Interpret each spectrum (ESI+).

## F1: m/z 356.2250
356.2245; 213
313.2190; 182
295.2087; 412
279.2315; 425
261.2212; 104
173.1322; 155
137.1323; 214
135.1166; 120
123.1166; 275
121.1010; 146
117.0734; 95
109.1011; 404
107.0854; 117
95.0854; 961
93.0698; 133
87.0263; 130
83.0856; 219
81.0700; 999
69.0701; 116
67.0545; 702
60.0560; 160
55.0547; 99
Peaks explained: 279.2315 C18H31O2+, 95.0854 C7H11+, 81.0700 C6H9+, 67.0545 C5H7+. The ion is C19H34NO3S+. RT 4.9 min.

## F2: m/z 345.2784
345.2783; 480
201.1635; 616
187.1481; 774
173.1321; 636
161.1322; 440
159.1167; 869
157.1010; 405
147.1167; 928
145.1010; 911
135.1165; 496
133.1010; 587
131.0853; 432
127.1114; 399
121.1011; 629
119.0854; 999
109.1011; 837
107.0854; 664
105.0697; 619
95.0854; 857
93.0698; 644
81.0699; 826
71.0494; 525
Main product ions: 147.1167 C11H15+, 145.1010 C11H13+, 119.0854 C9H11+. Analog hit: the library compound | CC(C=O)=CCCC(C)C1CCC(C)C12CC=C(C)C(O)C2 | [M+H-H2O]+ | delta +58.0419 | +C3H6O. That gives C23H37O2+. The scaffold is a hypothesis. RT 5.4 min.

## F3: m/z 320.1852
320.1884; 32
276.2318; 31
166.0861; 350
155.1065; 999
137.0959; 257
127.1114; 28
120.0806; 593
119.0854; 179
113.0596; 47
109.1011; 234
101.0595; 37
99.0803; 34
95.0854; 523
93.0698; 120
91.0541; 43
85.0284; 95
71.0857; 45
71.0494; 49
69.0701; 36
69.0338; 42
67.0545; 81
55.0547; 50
Peaks explained: 166.0861 C9H12NO2+, 155.1065 C9H15O2+, 137.0959 C9H13O+, 120.0806 C8H10N+, 109.1011 C8H13+, 95.0854 C7H11+. Ion C18H26NO4+, likely [M+H]+ of C18H25NO4; structure open. Likely class: Carboxylic acids and derivatives. RT 4.9 min.

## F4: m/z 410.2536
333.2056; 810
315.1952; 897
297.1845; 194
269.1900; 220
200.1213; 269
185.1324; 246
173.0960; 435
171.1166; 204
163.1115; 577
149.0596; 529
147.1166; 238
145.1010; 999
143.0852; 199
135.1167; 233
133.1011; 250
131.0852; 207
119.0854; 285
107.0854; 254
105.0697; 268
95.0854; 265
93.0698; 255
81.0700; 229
Main product ions: 333.2056 C20H29O4+, 315.1952 C20H27O3+, 163.1115 C11H15O+, 145.1010 C11H13+. Ion C22H36NO6+, likely [M+NH4]+ of C22H32O6; structure open. RT 5.1 min.

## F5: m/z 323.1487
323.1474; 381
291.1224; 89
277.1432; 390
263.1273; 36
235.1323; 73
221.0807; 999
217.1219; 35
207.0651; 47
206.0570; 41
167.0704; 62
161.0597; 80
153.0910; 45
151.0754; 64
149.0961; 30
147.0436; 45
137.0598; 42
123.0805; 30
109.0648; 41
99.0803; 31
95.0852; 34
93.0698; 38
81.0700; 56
Fragment formulas: 291.1224 C16H19O5+, 277.1432 C16H21O4+, 221.0807 C12H13O4+. Ion C17H23O6+, likely [M+H]+ of C17H22O6; structure open. RT 5.2 min.

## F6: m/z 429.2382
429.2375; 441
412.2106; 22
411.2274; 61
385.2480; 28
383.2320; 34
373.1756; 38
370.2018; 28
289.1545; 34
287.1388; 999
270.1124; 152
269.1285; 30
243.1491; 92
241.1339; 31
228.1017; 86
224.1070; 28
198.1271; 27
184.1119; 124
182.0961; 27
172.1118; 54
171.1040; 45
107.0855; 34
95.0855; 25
Fragments: 411.2274 C24H31N2O4+, 287.1388 C16H19N2O3+, 270.1124 C16H16NO3+, 243.1491 C15H19N2O+, 228.1017 C14H14NO2+, 184.1119 C13H14N+. The ion is C24H33N2O5+. RT 4.8 min.

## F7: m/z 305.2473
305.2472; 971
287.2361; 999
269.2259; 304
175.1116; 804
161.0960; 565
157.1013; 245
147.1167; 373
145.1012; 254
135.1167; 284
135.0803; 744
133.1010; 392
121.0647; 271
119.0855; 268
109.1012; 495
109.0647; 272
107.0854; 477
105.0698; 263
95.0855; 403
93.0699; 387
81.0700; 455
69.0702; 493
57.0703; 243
Fragments: 287.2361 C20H31O+, 175.1116 C12H15O+. The ion is C20H33O2+. RT 4.9 min.
Structure candidates for C20H32O2 [M+H]+, most likely first: C=C1C(O)CC(C(C)CCCC(C)C)C(=O)C2C(C)=CCC12: 0.06 | isodictyohemiacetal, CC(C)=CCCC(C)C1CCC(C)=CCC=C2COC(O)C21: 0.05 | other: 0.89

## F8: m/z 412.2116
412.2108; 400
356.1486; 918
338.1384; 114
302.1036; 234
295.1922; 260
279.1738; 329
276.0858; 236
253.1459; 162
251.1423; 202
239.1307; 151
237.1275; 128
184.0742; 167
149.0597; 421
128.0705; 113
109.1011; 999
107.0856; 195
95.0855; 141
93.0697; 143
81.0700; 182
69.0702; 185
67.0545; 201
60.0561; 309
Main product ions: 356.1486 C20H22NO5+, 109.1011 C8H13+. Best ion formula, uncertain: C24H30NO5+. RT 4.5 min.

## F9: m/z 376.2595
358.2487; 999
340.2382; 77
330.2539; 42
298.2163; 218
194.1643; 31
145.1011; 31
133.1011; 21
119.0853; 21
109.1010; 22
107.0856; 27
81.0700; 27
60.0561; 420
Assigned ions: 358.2487 C21H32N3O2+, 340.2382 C21H30N3O+, 330.2539 C20H32N3O+, 298.2163 C20H28NO+. Ion C21H34N3O3+, likely [M+H]+ of C21H33N3O3; structure open. RT 4.6 min.
Structure candidates for C21H33N3O3 [M+H]+, most likely first: CC1(CNC(=N)N)C2CCC(C3CCCCC3)C13CC(O)C(C(=O)O)=C3C2 (in silico): 0.20 | other: 0.80

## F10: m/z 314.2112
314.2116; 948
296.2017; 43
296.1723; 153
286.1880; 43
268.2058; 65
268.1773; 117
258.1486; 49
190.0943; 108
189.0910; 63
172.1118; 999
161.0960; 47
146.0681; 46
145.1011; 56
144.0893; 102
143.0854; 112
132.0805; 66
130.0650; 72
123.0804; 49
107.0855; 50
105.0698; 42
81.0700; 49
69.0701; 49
Fragment formulas: 172.1118 C12H14N+, 143.0854 C11H11+. The ion is C20H28NO2+. RT 5.1 min.

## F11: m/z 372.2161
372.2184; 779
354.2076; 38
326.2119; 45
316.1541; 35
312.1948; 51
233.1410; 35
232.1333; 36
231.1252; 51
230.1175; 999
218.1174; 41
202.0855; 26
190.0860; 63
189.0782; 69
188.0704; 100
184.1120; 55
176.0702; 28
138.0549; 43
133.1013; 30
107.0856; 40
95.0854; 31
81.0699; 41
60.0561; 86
Assigned ions: 230.1175 C14H16NO2+, 188.0704 C11H10NO2+. The ion is C22H30NO4+. RT 4.6 min.

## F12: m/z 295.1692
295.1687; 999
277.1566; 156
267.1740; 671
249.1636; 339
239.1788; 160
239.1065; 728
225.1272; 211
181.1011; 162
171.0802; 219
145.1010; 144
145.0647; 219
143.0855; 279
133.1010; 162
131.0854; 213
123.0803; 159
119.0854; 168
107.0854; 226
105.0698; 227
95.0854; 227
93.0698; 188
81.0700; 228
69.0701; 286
Main product ions: 267.1740 C19H23O+, 249.1636 C19H21+, 239.1065 C16H15O2+. The ion is C20H23O2+. RT 4.6 min.

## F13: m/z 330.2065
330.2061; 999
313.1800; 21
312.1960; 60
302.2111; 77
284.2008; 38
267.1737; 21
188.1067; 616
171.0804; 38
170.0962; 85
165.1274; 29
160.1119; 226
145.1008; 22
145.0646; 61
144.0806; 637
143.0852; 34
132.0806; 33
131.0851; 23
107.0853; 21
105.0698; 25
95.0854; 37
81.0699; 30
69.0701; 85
The ion is C20H28NO3+. RT 4.6 min.

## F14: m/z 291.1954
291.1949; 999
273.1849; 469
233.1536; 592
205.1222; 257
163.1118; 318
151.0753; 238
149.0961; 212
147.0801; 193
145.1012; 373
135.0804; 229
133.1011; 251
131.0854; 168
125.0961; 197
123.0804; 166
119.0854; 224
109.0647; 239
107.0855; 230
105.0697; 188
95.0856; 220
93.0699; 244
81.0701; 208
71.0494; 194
Peaks explained: 273.1849 C18H25O2+, 233.1536 C15H21O2+, 163.1118 C11H15O+, 145.1012 C11H13+, 133.1011 C10H13+, 93.0699 C7H9+. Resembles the [M+H-2H2O]+ spectrum of Dihydroartemisinin (CC1CCC2C(C)C(O)OC3OC4(C)CCC1C32OO4, m/z 249.1485); the precursor differs by +C3H6. That gives C18H27O3+. The formula is firmer than the structure. RT 4.7 min.

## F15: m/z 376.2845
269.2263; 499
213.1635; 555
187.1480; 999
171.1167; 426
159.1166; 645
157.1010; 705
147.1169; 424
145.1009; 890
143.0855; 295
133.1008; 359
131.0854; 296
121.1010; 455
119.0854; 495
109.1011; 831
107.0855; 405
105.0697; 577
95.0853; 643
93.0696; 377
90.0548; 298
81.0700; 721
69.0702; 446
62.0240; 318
Ion C23H38NO3+, likely [M+H]+ of C23H37NO3; structure open. Likely class: Carboxylic acids and derivatives. RT 5.3 min.

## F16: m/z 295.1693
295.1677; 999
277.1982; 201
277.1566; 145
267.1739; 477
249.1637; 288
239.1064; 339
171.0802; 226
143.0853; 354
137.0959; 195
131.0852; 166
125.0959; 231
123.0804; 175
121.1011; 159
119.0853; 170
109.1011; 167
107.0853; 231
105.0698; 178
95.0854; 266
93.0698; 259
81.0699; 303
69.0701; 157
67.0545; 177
Fragment formulas: 267.1739 C19H23O+, 239.1064 C16H15O2+, 143.0853 C11H11+, 81.0699 C6H9+. The ion is C20H23O2+. RT 5.1 min.

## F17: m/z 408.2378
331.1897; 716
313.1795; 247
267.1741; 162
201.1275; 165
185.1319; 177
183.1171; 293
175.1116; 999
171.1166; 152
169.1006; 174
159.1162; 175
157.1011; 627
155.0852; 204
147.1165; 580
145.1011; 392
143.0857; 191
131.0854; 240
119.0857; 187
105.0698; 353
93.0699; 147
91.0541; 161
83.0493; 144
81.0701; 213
Peaks explained: 331.1897 C20H27O4+, 175.1116 C12H15O+, 157.1011 C12H13+. The ion is C22H34NO6+. RT 5.2 min.

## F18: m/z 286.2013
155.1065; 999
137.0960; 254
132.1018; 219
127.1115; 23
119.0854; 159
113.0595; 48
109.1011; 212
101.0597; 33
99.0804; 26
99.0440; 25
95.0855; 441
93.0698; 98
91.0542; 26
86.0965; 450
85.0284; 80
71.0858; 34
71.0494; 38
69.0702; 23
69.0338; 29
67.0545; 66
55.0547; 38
Main product ions: 155.1065 C9H15O2+, 137.0960 C9H13O+, 95.0855 C7H11+, 86.0965 C5H12N+. The ion is C15H28NO4+. Likely class: Carboxylic acids and derivatives. RT 4.7 min.

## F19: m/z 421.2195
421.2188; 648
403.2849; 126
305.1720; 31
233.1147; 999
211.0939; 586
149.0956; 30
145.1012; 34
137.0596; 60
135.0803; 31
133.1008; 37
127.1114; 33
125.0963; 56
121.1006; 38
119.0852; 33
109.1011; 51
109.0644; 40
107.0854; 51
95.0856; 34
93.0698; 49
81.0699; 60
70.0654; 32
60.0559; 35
Fragment formulas: 233.1147 C12H18NaO3+, 211.0939 C9H16NaO4+, 137.0596 C8H9O2+. Ion C21H34NaO7+, likely [M+Na]+ of C21H34O7; structure open. RT 4.9 min.

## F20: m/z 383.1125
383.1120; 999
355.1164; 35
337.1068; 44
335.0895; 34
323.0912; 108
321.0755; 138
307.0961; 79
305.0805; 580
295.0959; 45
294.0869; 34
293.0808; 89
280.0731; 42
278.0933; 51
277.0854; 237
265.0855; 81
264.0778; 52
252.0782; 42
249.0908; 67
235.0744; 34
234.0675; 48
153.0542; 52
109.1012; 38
The ion is C21H19O7+. RT 4.5 min.

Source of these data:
Source given for the study: environmental samples
MS platform: Q Exactive
Study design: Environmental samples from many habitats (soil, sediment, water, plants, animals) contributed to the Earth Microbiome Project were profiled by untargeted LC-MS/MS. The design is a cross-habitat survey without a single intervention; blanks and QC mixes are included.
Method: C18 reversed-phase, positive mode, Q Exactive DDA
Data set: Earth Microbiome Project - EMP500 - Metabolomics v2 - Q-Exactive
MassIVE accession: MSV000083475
